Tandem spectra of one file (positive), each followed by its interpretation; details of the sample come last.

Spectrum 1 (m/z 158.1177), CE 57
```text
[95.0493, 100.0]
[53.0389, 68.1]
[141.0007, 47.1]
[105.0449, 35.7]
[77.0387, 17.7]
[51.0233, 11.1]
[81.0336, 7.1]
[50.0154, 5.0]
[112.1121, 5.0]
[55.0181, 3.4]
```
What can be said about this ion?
The ion is C8H16NO2+. It comes off at 5.7 min.
Annotated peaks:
- 51.0233 C4H3+ loss of C4H13NO2
- 53.0389 C4H5+ loss of C4H11NO2
- 77.0387 C6H5+ loss of C2H11NO2
- 81.0336 C5H5O+ loss of C3H11NO
- 95.0493 C6H7O+ loss of C2H9NO
- 112.1121 C7H14N+ loss of CH2O2

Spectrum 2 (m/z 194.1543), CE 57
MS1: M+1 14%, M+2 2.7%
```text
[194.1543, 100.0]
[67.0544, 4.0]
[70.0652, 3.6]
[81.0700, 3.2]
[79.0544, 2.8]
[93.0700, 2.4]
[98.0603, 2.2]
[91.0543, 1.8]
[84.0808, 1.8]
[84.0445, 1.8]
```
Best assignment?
Likely formula C12H19NO ([M+H]+, ion C12H20NO+). It comes off at 5.7 min.
Structure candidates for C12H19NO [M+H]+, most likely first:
- 15% 1-azatricyclo[7.3.1.05,13]tridecan-2-one, O=C1CCC2CCCC3CCCN1C32
- 6% 4-methyl-9-azatricyclo[7.3.0.03,5]dodecan-8-one, CC1C2CCC(=O)N3CCCC3CC12
- 5% C=CCC1CCCC(=O)N2CCCC12
- 74% other
Annotated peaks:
- 67.0544 C5H7+ loss of C7H13NO
- 70.0652 C4H8N+ loss of C8H12O
- 79.0544 C6H7+ loss of C6H13NO
- 81.0700 C6H9+ loss of C6H11NO
- 84.0445 C4H6NO+ loss of C8H14
- 84.0808 C5H10N+ loss of C7H10O
- 91.0543 C7H7+ loss of C5H13NO
- 93.0700 C7H9+ loss of C5H11NO
- 98.0603 C5H8NO+ loss of C7H12
- 194.1543 precursor

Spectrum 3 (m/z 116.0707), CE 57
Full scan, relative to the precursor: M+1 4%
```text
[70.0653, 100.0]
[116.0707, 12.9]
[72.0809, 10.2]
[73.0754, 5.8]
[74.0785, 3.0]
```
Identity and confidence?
Best structure, with high confidence: Proline, O=C(O)C1CCCN1 (C5H9NO2, [M+H]+). It comes off at 5.7 min.
Structure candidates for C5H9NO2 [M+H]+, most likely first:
- 92% Proline, O=C(O)C1CCCN1
- 8% other
Annotated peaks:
- 70.0653 C4H8N+ pyrrolinium (proline/pyrrolidine immonium)
- 72.0809 C4H10N+ loss of CO2
- 116.0707 precursor

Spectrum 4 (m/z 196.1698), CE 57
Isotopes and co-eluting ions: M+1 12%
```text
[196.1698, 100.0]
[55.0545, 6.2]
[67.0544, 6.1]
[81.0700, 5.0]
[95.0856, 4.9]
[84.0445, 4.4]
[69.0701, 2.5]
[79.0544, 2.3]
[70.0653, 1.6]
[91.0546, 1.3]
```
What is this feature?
Likely formula C12H21NO ([M+H]+, ion C12H22NO+). It comes off at 5.7 min.
Structure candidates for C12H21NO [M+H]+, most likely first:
- 16% 5-[(E)-oct-1-enyl]pyrrolidin-2-one, CCCCCCC=CC1CCC(=O)N1
- 84% other
Annotated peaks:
- 55.0545 C4H7+ loss of C8H15NO
- 67.0544 C5H7+ loss of C7H15NO
- 69.0701 C5H9+ loss of C7H13NO
- 70.0653 C4H8N+ loss of C8H14O
- 79.0544 C6H7+ loss of C6H15NO
- 81.0700 C6H9+ loss of C6H13NO
- 84.0445 C4H6NO+ loss of C8H16
- 91.0546 C7H7+ loss of C5H15NO
- 95.0856 C7H11+ loss of C5H11NO
- 196.1698 precursor

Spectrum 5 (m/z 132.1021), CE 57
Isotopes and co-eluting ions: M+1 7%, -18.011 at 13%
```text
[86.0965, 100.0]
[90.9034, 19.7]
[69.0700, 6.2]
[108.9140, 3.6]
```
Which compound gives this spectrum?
Likely formula C6H13NO2 ([M+H]+, ion C6H14NO2+). Class: Carboxylic acids and derivatives. It comes off at 5.7 min.
Structure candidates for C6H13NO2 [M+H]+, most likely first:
- 27% Leucine, CC(C)CC(N)C(=O)O
- 9% Norleucine, CCCCC(N)C(=O)O
- 64% other
Annotated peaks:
- 69.0700 C5H9+ loss of CH5NO2
- 86.0965 C5H12N+ loss of CH2O2

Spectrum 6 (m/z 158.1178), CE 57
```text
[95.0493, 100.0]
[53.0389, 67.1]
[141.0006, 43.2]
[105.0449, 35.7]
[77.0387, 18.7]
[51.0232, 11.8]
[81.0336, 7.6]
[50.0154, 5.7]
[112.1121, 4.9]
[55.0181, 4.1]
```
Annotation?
The ion is C8H16NO2+. It comes off at 5.7 min.
Annotated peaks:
- 51.0232 C4H3+ loss of C4H13NO2
- 53.0389 C4H5+ loss of C4H11NO2
- 55.0181 C3H3O+ loss of C5H13NO
- 77.0387 C6H5+ loss of C2H11NO2
- 81.0336 C5H5O+ loss of C3H11NO
- 95.0493 C6H7O+ loss of C2H9NO
- 112.1121 C7H14N+ loss of CH2O2

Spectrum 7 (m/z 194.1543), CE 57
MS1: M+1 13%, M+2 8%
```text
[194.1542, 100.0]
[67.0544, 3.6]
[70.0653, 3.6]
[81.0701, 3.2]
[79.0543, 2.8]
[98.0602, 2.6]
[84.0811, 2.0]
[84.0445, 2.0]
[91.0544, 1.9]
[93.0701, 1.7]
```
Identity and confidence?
Likely formula C12H19NO ([M+H]+, ion C12H20NO+). It comes off at 5.8 min.
Structure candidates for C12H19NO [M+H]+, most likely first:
- 15% 1-azatricyclo[7.3.1.05,13]tridecan-2-one, O=C1CCC2CCCC3CCCN1C32
- 6% 4-methyl-9-azatricyclo[7.3.0.03,5]dodecan-8-one, CC1C2CCC(=O)N3CCCC3CC12
- 5% C=CCC1CCCC(=O)N2CCCC12
- 74% other
Annotated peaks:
- 67.0544 C5H7+ loss of C7H13NO
- 70.0653 C4H8N+ loss of C8H12O
- 79.0543 C6H7+ loss of C6H13NO
- 81.0701 C6H9+ loss of C6H11NO
- 84.0445 C4H6NO+ loss of C8H14
- 84.0811 C5H10N+ loss of C7H10O
- 91.0544 C7H7+ loss of C5H13NO
- 93.0701 C7H9+ loss of C5H11NO
- 98.0602 C5H8NO+ loss of C7H12
- 194.1542 precursor

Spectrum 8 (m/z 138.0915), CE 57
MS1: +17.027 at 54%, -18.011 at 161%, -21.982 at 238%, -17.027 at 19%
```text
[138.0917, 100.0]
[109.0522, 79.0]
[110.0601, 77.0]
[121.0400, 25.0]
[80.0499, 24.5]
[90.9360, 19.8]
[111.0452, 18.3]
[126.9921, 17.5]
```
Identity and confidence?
Likely formula C8H11NO ([M+H]+, ion C8H12NO+). It comes off at 5.8 min.
Annotated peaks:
- 80.0499 C5H6N+ loss of C3H6O
- 109.0522 C6H7NO+•
- 110.0601 C6H8NO+ loss of C2H4
- 138.0917 precursor

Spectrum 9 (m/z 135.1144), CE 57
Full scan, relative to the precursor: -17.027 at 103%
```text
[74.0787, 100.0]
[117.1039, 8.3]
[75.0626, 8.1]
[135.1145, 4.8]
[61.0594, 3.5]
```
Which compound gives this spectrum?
Unassigned. It comes off at 5.8 min.

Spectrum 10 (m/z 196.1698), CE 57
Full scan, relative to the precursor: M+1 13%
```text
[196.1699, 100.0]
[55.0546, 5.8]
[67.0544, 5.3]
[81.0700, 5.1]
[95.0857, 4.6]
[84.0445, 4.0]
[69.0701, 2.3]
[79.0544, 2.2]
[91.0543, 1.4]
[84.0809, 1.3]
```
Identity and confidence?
Likely formula C12H21NO ([M+H]+, ion C12H22NO+). It comes off at 5.8 min.
Structure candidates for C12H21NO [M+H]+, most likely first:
- 16% 5-[(E)-oct-1-enyl]pyrrolidin-2-one, CCCCCCC=CC1CCC(=O)N1
- 84% other
Annotated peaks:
- 55.0546 C4H7+ loss of C8H15NO
- 67.0544 C5H7+ loss of C7H15NO
- 69.0701 C5H9+ loss of C7H13NO
- 79.0544 C6H7+ loss of C6H15NO
- 81.0700 C6H9+ loss of C6H13NO
- 84.0445 C4H6NO+ loss of C8H16
- 84.0809 C5H10N+ loss of C7H12O
- 91.0543 C7H7+ loss of C5H15NO
- 95.0857 C7H11+ loss of C5H11NO
- 196.1699 precursor

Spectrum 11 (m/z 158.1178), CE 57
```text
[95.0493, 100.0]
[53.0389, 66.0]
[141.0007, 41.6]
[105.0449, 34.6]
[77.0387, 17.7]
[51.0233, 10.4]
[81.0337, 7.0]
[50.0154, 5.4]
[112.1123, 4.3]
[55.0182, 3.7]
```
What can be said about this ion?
The ion is C8H16NO2+. It comes off at 5.8 min.
Annotated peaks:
- 51.0233 C4H3+ loss of C4H13NO2
- 53.0389 C4H5+ loss of C4H11NO2
- 77.0387 C6H5+ loss of C2H11NO2
- 81.0337 C5H5O+ loss of C3H11NO
- 95.0493 C6H7O+ loss of C2H9NO
- 112.1123 C7H14N+ loss of CH2O2

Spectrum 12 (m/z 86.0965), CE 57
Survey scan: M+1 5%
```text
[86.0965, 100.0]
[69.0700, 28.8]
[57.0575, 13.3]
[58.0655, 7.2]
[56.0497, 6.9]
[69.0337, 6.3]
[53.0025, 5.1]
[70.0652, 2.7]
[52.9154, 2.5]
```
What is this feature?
The ion is C5H12N+. It comes off at 5.8 min.
Annotated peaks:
- 56.0497 C3H6N+ loss of C2H6
- 58.0655 C3H8N+ loss of C2H4
- 69.0700 C5H9+ loss of NH3
- 70.0652 C4H8N+ loss of CH4
- 86.0965 precursor

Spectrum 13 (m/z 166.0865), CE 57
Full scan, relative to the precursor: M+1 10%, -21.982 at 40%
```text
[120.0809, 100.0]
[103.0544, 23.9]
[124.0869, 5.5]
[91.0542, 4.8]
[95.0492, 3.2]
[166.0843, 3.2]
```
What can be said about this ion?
Neutral formula C9H11NO2 ([M+H]+); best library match Phenylalanine, SMILES NC(Cc1ccccc1)C(=O)O. It comes off at 5.8 min.
Annotated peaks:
- 91.0542 C7H7+ loss of C2H5NO2
- 103.0544 C8H7+ loss of CH5NO2
- 120.0809 C8H10N+ loss of CH2O2

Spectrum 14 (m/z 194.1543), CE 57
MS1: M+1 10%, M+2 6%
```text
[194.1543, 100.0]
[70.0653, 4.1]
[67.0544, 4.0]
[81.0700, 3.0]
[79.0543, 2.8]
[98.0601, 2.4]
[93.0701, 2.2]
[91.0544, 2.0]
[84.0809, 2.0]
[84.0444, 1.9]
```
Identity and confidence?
Likely formula C12H19NO ([M+H]+, ion C12H20NO+). It comes off at 5.8 min.
Structure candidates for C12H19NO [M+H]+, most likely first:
- 15% 1-azatricyclo[7.3.1.05,13]tridecan-2-one, O=C1CCC2CCCC3CCCN1C32
- 6% 4-methyl-9-azatricyclo[7.3.0.03,5]dodecan-8-one, CC1C2CCC(=O)N3CCCC3CC12
- 5% C=CCC1CCCC(=O)N2CCCC12
- 74% other
Annotated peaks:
- 67.0544 C5H7+ loss of C7H13NO
- 70.0653 C4H8N+ loss of C8H12O
- 79.0543 C6H7+ loss of C6H13NO
- 81.0700 C6H9+ loss of C6H11NO
- 84.0444 C4H6NO+ loss of C8H14
- 84.0809 C5H10N+ loss of C7H10O
- 91.0544 C7H7+ loss of C5H13NO
- 93.0701 C7H9+ loss of C5H11NO
- 98.0601 C5H8NO+ loss of C7H12
- 194.1543 precursor

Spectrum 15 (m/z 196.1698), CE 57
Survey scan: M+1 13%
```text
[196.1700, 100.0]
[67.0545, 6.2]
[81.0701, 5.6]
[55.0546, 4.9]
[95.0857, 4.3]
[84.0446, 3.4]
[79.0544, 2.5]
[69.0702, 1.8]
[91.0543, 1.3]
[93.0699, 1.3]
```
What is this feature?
Likely formula C12H21NO ([M+H]+, ion C12H22NO+). It comes off at 5.9 min.
Structure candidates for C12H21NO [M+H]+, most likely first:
- 16% 5-[(E)-oct-1-enyl]pyrrolidin-2-one, CCCCCCC=CC1CCC(=O)N1
- 84% other
Annotated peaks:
- 55.0546 C4H7+ loss of C8H15NO
- 67.0545 C5H7+ loss of C7H15NO
- 69.0702 C5H9+ loss of C7H13NO
- 79.0544 C6H7+ loss of C6H15NO
- 81.0701 C6H9+ loss of C6H13NO
- 84.0446 C4H6NO+ loss of C8H16
- 91.0543 C7H7+ loss of C5H15NO
- 93.0699 C7H9+ loss of C5H13NO
- 95.0857 C7H11+ loss of C5H11NO
- 196.1700 precursor

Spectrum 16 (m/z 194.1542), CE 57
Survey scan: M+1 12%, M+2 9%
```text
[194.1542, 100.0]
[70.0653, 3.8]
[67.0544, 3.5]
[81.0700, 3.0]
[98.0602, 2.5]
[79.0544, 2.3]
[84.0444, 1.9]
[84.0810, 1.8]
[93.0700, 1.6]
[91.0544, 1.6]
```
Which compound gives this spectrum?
Likely formula C12H19NO ([M+H]+, ion C12H20NO+). It comes off at 5.9 min.
Structure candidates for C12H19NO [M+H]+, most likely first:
- 15% 1-azatricyclo[7.3.1.05,13]tridecan-2-one, O=C1CCC2CCCC3CCCN1C32
- 6% 4-methyl-9-azatricyclo[7.3.0.03,5]dodecan-8-one, CC1C2CCC(=O)N3CCCC3CC12
- 5% C=CCC1CCCC(=O)N2CCCC12
- 74% other
Annotated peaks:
- 67.0544 C5H7+ loss of C7H13NO
- 70.0653 C4H8N+ loss of C8H12O
- 79.0544 C6H7+ loss of C6H13NO
- 81.0700 C6H9+ loss of C6H11NO
- 84.0444 C4H6NO+ loss of C8H14
- 84.0810 C5H10N+ loss of C7H10O
- 91.0544 C7H7+ loss of C5H13NO
- 93.0700 C7H9+ loss of C5H11NO
- 98.0602 C5H8NO+ loss of C7H12
- 194.1542 precursor

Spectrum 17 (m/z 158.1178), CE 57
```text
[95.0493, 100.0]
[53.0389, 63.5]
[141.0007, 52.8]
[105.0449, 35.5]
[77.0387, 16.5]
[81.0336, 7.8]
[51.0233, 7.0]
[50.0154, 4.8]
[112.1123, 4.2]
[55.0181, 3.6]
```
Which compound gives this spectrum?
The ion is C8H16NO2+. It comes off at 5.9 min.
Annotated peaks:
- 51.0233 C4H3+ loss of C4H13NO2
- 53.0389 C4H5+ loss of C4H11NO2
- 77.0387 C6H5+ loss of C2H11NO2
- 81.0336 C5H5O+ loss of C3H11NO
- 95.0493 C6H7O+ loss of C2H9NO
- 112.1123 C7H14N+ loss of CH2O2

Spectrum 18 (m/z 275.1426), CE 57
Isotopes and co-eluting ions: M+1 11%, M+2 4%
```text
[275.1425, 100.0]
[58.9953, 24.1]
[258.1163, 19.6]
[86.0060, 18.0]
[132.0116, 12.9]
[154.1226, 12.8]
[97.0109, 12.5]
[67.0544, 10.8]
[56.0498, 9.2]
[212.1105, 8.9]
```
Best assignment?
Likely formula C12H22N2O3S ([M+H]+, ion C12H23N2O3S+). Class: Carboxylic acids and derivatives. It comes off at 5.9 min.
Structure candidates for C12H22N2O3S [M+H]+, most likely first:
- 13% NC(=O)CCCCCCCC1NC(C(=O)O)CS1 (in silico)
- 87% other
Annotated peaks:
- 56.0498 C3H6N+
- 58.9953 C2H3S+
- 67.0544 C5H7+
- 86.0060 C3H4NS+ loss of C9H19NO3
- 97.0109 C5H5S+ loss of C7H18N2O3
- 132.0116 C4H6NO2S+ loss of C8H17NO
- 154.1226 C9H16NO+ loss of C3H7NO2S
- 212.1105 C11H18NOS+ loss of CH5NO2
- 258.1163 C12H20NO3S+ loss of NH3
- 275.1425 precursor

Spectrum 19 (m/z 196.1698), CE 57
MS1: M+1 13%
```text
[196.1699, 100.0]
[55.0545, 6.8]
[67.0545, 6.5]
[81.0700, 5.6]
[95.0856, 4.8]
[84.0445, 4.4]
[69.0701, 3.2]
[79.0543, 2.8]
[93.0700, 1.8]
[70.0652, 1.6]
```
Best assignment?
Likely formula C12H21NO ([M+H]+, ion C12H22NO+). It comes off at 5.9 min.
Structure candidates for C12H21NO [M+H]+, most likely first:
- 17% 5-[(E)-oct-1-enyl]pyrrolidin-2-one, CCCCCCC=CC1CCC(=O)N1
- 83% other
Annotated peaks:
- 55.0545 C4H7+ loss of C8H15NO
- 67.0545 C5H7+ loss of C7H15NO
- 69.0701 C5H9+ loss of C7H13NO
- 70.0652 C4H8N+ loss of C8H14O
- 79.0543 C6H7+ loss of C6H15NO
- 81.0700 C6H9+ loss of C6H13NO
- 84.0445 C4H6NO+ loss of C8H16
- 93.0700 C7H9+ loss of C5H13NO
- 95.0856 C7H11+ loss of C5H11NO
- 196.1699 precursor

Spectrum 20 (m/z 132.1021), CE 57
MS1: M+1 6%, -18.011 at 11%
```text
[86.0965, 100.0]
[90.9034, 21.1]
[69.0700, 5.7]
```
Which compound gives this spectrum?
Likely formula C6H13NO2 ([M+H]+, ion C6H14NO2+). It comes off at 6.0 min.
Structure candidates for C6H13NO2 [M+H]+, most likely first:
- 27% Norleucine, CCCCC(N)C(=O)O
- 8% Leucine, CC(C)CC(N)C(=O)O
- 65% other
Annotated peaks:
- 69.0700 C5H9+ loss of CH5NO2
- 86.0965 C5H12N+ loss of CH2O2

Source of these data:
Study organism: Eggerthella lenta
Instrument: Thermo Q Exactive HF hybrid Orbitrap
Sample metadata: time point: TP3; strain: 2243; material: Bacterial culture supernatant; arg group: HR; chromatography: HILIC; ACQUITY UPLC BEH Amide (150 x 2.1mm,1.7um)
Project: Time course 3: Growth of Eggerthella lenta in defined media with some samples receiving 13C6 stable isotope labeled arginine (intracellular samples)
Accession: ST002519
